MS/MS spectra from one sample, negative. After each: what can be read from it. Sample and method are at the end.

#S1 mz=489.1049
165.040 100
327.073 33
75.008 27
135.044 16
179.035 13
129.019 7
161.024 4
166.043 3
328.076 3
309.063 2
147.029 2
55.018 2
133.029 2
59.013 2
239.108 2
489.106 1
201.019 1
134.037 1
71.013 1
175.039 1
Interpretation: Likely formula C23H22O12 ([M-H]-, ion C23H21O12-). Energy setting: 27.5.
Fragment ions: 135.044 C8H7O2- | 161.024 C9H5O3- | 165.040 C5H9O6- | 179.035 C9H7O4- | 327.073 C14H15O9- | 489.106 C23H21O12- precursor

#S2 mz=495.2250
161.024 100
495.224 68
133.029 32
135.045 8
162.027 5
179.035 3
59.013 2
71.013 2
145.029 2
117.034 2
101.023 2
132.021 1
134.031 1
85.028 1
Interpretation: Likely formula C25H36O10 ([M-H]-, ion C25H35O10-). Energy setting: 27.5.
Fragment ions: 133.029 C8H5O2- | 135.045 C8H7O2- | 161.024 C9H5O3- | 495.224 C25H35O10- precursor

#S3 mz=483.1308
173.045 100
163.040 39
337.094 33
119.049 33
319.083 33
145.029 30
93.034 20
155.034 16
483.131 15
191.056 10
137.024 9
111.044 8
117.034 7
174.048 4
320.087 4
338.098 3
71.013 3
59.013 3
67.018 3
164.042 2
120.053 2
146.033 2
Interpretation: The ion is C25H23O10-. Class: Organooxygen compounds. Energy setting: 27.5.
Fragment ions: 117.034 C8H5O- | 137.024 C7H5O3- | 145.029 C9H5O2- | 155.034 C7H7O4- | 163.040 C9H7O3- | 173.045 C7H9O5- | 191.056 C7H11O6- | 319.083 C16H15O7- | 337.094 C16H17O8- | 483.131 C25H23O10- precursor

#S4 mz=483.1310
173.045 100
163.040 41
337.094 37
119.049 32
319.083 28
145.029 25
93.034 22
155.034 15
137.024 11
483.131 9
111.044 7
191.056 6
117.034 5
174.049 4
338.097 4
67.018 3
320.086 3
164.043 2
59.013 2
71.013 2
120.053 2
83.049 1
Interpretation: The ion is C25H23O10-. Class: Organooxygen compounds. Energy setting: 27.5.
Fragment ions: 145.029 C9H5O2- | 155.034 C7H7O4- | 163.040 C9H7O3- | 173.045 C7H9O5- | 191.056 C7H11O6- | 319.083 C16H15O7- | 337.094 C16H17O8- | 483.131 C25H23O10- precursor

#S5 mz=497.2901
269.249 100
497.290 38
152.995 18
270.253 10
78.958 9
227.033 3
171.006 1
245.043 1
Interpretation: Lipid: LPG 17:0 (C23H47O9P, [M-H]-). The spectrum gives chain length, not branching or attachment site. Energy setting: 27.5.
Fragment ions: 152.995 C3H6O5P- | 269.249 C17H33O2- | 497.290 C23H46O9P- precursor

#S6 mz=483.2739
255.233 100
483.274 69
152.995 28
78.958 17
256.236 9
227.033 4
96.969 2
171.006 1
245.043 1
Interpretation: Fragments are those of a lysophosphatidylglycerol. Mass fits LPG 16:0, C22H45O9P, as [M-H]-. The spectrum gives chain length, not branching or attachment site. Energy setting: 27.5.
Fragment ions: 152.995 C3H6O5P- | 227.033 C6H12O7P- | 255.233 C16H31O2- | 483.274 C22H44O9P- precursor

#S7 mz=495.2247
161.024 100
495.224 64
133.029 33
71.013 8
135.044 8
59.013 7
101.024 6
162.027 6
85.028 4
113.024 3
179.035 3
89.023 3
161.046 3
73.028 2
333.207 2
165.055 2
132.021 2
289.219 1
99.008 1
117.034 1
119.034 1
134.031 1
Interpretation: Likely formula C25H36O10 ([M-H]-, ion C25H35O10-). Energy setting: 27.5.
Fragment ions: 133.029 C8H5O2- | 135.044 C8H7O2- | 161.024 C9H5O3- | 495.224 C25H35O10- precursor

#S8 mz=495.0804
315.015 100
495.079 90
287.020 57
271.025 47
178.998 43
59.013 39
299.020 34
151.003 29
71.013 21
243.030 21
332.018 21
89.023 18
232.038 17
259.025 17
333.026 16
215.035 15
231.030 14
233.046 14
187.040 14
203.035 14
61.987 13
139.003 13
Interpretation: The ion is C21H19O14-. Energy setting: 27.5.
Fragment ions: 187.040 C11H7O3- | 203.035 C11H7O4- | 215.035 C12H7O4- | 231.030 C12H7O5- | 232.038 C12H8O5-• | 233.046 C12H9O5- | 243.030 C13H7O5- | 259.025 C13H7O6- | 332.018 C15H8O9-• | 333.026 C15H9O9- | 495.079 C21H19O14- precursor

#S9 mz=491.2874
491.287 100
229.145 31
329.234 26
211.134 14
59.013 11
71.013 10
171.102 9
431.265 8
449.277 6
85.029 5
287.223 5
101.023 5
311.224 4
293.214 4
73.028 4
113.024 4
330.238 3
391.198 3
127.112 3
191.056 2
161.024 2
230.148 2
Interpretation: The ion is C24H43O10-. Class: Fatty Acyls. Energy setting: 27.5.
Fragment ions: 161.024 C9H5O3- | 171.102 C9H15O3- | 191.056 C7H11O6- | 211.134 C12H19O3- | 229.145 C12H21O4- | 287.223 C16H31O4- | 293.214 C18H29O3- | 311.224 C18H31O4- | 329.234 C18H33O5- | 391.198 C18H31O9- | 431.265 C22H39O8- loss of C2H4O2 | 449.277 C22H41O9- loss of C2H2O | 491.287 C24H43O10- precursor

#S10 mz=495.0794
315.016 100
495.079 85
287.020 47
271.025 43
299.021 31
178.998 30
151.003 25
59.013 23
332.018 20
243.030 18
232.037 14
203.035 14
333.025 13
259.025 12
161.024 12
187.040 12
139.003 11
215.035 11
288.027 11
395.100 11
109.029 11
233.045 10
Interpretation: Likely formula C21H20O14 ([M-H]-, ion C21H19O14-). Energy setting: 27.5.
Fragment ions: 161.024 C9H5O3- | 187.040 C11H7O3- | 203.035 C11H7O4- | 215.035 C12H7O4- | 232.037 C12H8O5-• | 233.045 C12H9O5- | 243.030 C13H7O5- | 259.025 C13H7O6- | 288.027 C14H8O7-• | 332.018 C15H8O9-• | 333.025 C15H9O9- | 395.100 C18H19O10- loss of C3O4 | 495.079 C21H19O14- precursor

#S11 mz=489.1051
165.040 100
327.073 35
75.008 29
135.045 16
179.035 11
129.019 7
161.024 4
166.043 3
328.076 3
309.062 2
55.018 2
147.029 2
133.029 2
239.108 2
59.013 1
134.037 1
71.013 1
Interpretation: Likely formula C23H22O12 ([M-H]-, ion C23H21O12-). Energy setting: 27.5.
Fragment ions: 129.019 C5H5O4- | 135.045 C8H7O2- | 161.024 C9H5O3- | 165.040 C5H9O6- | 179.035 C9H7O4- | 327.073 C14H15O9-

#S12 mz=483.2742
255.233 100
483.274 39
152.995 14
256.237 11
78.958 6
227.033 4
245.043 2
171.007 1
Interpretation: Lipid: LPG 16:0 (C22H45O9P, [M-H]-). Energy setting: 27.5.
Fragment ions: 152.995 C3H6O5P- | 255.233 C16H31O2- | 483.274 C22H44O9P- precursor

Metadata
Study organism: Solidago canadensis
Mass spectrometer: Q Exactive
Title: Reference metabolome of Solidago canadensis, several tissues, redundant spectra removed
